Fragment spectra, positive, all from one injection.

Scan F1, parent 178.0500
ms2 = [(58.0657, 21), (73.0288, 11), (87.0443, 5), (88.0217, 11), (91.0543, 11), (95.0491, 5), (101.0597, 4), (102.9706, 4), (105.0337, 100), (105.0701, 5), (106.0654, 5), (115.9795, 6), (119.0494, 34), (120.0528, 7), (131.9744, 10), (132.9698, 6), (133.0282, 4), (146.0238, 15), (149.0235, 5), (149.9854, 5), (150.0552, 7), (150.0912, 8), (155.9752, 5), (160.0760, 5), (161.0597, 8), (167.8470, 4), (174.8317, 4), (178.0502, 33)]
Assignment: C9H8NO3+; most likely C9H7NO3 as [M+H]+. No structure assigned. Estimated probability 0.96. Eluted at 99 s.

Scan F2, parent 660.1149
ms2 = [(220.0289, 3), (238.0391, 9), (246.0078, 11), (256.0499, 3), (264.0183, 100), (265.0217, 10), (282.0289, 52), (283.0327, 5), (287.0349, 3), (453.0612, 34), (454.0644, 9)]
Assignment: No confident match or formula. Eluted at 113 s.

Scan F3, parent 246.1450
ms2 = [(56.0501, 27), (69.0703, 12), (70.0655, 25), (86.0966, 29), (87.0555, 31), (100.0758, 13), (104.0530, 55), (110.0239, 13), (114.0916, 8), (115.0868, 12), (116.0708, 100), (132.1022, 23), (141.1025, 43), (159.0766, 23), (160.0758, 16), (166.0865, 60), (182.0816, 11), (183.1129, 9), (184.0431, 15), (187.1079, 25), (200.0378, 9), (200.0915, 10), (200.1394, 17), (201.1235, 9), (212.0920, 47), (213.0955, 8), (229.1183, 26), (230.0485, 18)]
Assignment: C10H20N3O4+; most likely C10H19N3O4 as [M+H]+. No structure assigned. Likely class: Carboxylic acids and derivatives. Estimated probability 0.96. Eluted at 35 s.
Ranked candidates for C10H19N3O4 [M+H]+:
Asparaginyl-Isoleucine, CCC(C)C(NC(=O)C(N)CC(N)=O)C(=O)O, p=7%
Asn-Leu, CC(C)CC(NC(=O)C(N)CC(N)=O)C(=O)O, p=5%
none of these, p=88%

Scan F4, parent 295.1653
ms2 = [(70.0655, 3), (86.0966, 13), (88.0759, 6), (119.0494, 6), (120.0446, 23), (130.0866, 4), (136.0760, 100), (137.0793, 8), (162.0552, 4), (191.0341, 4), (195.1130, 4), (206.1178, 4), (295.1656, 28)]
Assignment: C15H22N2O4, [M+H]+: H-Tyr-Leu-OH or an isomer (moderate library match). CC(C)CC(NC(=O)C(N)Cc1ccc(O)cc1)C(=O)O Alternative with the same formula: H-Tyr-Ile-OH (CCC(C)C(NC(=O)C(N)Cc1ccc(O)cc1)C(=O)O). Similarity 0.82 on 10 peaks. Eluted at 115 s.

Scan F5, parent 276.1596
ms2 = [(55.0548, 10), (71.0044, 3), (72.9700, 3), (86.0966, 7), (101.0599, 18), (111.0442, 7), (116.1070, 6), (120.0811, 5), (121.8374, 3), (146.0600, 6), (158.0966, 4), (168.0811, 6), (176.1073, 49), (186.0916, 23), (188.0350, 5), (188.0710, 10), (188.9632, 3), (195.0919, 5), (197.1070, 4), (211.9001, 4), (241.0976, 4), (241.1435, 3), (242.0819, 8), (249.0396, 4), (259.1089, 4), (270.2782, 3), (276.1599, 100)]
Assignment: Composition C16H22NO3+; not identified further. Estimated probability 0.97. Eluted at 93 s.

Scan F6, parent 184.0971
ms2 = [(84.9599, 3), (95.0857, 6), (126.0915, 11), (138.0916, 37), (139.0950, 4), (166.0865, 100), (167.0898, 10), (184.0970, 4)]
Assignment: C9H14NO3+; most likely C9H13NO3 as [M+H]+. No structure assigned. Estimated probability 0.93. Eluted at 112 s.

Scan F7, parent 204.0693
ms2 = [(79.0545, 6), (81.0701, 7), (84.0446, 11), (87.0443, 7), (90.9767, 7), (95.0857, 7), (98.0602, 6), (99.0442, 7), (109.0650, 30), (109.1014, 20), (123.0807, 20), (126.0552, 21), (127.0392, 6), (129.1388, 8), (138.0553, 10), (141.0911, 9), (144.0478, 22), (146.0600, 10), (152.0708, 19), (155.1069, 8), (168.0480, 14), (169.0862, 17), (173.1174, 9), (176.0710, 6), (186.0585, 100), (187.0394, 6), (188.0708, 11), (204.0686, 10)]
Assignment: Composition C8H14NO3S+; not identified further. Estimated probability 0.96. Eluted at 84 s.

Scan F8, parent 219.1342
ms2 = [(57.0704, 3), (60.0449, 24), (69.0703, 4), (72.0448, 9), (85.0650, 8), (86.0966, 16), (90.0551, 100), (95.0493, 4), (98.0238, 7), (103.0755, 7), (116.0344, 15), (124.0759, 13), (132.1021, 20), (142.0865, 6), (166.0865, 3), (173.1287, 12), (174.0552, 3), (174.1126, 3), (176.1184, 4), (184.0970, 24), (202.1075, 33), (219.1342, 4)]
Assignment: Composition C9H19N2O4+; not identified further. Estimated probability 1.00. Eluted at 33 s.

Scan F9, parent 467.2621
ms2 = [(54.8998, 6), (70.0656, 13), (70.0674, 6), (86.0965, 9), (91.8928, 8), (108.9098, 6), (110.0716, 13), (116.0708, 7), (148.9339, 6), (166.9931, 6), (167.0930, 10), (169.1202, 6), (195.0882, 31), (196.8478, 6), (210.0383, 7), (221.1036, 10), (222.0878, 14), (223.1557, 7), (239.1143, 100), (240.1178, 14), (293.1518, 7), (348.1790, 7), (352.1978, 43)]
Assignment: C21H35N6O6+; most likely C21H34N6O6 as [M+H]+. No structure assigned. Estimated probability 0.97. Eluted at 72 s.

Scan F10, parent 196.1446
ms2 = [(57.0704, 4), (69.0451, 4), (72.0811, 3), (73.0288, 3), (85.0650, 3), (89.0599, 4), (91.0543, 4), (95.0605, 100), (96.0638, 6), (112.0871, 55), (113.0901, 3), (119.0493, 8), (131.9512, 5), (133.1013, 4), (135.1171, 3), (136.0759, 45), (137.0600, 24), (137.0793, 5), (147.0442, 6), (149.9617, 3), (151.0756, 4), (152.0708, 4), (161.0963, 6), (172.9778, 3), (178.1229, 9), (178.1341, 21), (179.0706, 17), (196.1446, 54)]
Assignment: C10H18N3O+; most likely C10H17N3O as [M+H]+. No structure assigned. Estimated probability 0.96. Eluted at 42 s.

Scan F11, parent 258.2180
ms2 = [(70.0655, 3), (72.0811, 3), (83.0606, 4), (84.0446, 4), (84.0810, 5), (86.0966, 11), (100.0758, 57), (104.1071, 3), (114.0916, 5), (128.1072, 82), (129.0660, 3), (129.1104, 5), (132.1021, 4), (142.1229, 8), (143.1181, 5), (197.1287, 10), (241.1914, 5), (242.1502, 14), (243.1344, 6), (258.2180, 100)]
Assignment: C13H28N3O2+; most likely C13H27N3O2 as [M+H]+. No structure assigned. Estimated probability 0.89. Eluted at 32 s.
Ranked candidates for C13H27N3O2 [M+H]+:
CCCC(=O)NCCCCNCCCNC(C)=O (in silico), p=12%
CCCC(=O)NCCCNCCCCNC(C)=O (in silico), p=5%
none of these, p=83%

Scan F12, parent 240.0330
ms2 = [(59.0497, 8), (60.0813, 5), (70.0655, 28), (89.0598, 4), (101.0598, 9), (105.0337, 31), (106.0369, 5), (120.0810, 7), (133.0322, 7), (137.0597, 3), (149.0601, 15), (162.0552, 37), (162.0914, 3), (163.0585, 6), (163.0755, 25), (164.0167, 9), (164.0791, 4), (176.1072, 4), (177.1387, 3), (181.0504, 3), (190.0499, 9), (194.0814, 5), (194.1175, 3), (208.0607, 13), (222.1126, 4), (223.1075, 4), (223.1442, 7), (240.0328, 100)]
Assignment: Formula C10H9NO4S ([M+H]+), rings plus double bonds: 7. No structure assigned. Eluted at 112 s.

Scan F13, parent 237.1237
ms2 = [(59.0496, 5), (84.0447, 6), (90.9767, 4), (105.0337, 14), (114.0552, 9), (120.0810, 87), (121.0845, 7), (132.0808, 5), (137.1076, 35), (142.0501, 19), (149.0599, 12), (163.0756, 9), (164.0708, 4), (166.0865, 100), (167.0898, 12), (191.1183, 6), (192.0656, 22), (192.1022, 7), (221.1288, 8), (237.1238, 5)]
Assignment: Formula C12H16N2O3, ion [M+H]+. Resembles Ala-phe (CC(N)C(=O)NC(Cc1ccccc1)C(=O)O) but not peak for peak; possibly an isomer. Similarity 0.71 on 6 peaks. Eluted at 59 s.

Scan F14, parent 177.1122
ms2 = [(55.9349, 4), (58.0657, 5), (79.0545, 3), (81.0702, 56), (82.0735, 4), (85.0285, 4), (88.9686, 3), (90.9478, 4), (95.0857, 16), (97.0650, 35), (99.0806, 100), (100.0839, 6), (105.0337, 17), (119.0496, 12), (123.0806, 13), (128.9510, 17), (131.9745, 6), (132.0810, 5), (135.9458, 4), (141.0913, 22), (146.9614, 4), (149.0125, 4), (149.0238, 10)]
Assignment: C8H17O4+; most likely C8H16O4 as [M+H]+. No structure assigned. Estimated probability 0.95. Eluted at 62 s.

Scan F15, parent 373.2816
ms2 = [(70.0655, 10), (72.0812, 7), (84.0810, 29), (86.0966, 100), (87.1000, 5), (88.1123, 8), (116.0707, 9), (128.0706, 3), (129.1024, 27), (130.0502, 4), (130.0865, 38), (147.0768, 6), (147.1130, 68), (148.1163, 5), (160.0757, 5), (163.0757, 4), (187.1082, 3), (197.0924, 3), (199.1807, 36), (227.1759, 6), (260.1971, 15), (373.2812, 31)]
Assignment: Neutral formula C18H36N4O4 ([M+H]+); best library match isoleucylisoleucyllysine, SMILES CCC(C)C(N)C(=O)NC(C(=O)NC(CCCCN)C(=O)O)C(C)CC. No standard was run, so an isomer is possible. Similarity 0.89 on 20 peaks. Eluted at 26 s.

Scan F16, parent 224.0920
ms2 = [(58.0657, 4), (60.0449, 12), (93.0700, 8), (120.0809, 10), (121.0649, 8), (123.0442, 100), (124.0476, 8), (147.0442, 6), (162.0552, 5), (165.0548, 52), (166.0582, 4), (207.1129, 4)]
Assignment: C11H14NO4+; most likely C11H13NO4 as [M+H]+. No structure assigned. Estimated probability 0.91. Eluted at 40 s.

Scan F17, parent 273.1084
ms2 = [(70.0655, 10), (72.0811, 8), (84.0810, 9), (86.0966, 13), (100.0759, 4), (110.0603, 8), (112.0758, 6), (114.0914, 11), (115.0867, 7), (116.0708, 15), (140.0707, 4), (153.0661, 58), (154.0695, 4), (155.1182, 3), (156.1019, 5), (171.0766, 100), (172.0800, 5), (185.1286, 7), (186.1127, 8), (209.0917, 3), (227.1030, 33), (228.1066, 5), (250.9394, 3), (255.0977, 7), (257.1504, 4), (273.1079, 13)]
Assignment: C11H17N2O6+; most likely C11H16N2O6 as [M+H]+. No structure assigned. Estimated probability 0.85. Eluted at 41 s.

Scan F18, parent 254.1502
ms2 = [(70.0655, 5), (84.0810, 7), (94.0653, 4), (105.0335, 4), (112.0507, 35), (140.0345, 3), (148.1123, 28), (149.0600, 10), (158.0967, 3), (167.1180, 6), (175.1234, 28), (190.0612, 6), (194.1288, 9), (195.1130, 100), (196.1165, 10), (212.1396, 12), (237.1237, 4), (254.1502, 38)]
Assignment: Tentative composition C12H20N3O3+. Estimated probability 0.72. Eluted at 46 s.

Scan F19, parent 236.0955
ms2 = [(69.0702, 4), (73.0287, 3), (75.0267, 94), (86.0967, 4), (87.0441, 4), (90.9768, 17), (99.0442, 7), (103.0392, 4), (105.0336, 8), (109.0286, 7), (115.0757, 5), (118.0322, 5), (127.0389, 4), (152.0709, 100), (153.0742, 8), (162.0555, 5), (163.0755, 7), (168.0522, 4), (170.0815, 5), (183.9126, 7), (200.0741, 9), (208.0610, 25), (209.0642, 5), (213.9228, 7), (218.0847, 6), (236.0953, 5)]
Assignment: C9H18NO4S+; most likely C9H17NO4S as [M+H]+. No structure assigned. Estimated probability 0.95. Eluted at 91 s.
Ranked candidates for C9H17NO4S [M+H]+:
CSCCNC(=O)CC(C)(O)CC(=O)O (in silico), p=12%
none of these, p=88%

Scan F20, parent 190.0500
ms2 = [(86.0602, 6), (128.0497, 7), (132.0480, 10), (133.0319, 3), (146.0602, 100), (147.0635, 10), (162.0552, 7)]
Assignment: C10H8NO3+; most likely C10H7NO3 as [M+H]+. No structure assigned. Estimated probability 0.88. Eluted at 48 s.

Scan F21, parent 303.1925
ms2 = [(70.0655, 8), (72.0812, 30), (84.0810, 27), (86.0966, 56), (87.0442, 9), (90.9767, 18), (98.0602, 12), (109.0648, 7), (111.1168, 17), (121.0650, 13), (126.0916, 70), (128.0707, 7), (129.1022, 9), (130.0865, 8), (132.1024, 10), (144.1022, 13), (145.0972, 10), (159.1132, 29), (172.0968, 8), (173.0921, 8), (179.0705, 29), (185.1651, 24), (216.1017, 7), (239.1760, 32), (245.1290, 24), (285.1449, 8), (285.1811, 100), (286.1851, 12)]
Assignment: C14H27N2O5+; most likely C14H26N2O5 as [M+H]+. No structure assigned. Estimated probability 0.94. Eluted at 52 s.

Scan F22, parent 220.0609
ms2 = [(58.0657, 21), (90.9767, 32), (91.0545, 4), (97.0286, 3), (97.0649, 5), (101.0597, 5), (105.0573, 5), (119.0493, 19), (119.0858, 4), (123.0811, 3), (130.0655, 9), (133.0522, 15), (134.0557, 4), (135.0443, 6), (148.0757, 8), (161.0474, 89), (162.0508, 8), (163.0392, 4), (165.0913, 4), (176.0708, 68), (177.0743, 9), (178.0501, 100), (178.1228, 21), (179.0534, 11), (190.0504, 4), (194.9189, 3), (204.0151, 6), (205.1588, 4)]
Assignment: Composition C11H10NO4+; not identified further. Estimated probability 0.99. Eluted at 100 s.

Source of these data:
Organism or sample type: Mus musculus
MS platform: Q Exactive
Material: feces
Method: C18 positive mode DDA Q Exactive
Project: Maternal Infant Mouse Antibiotics
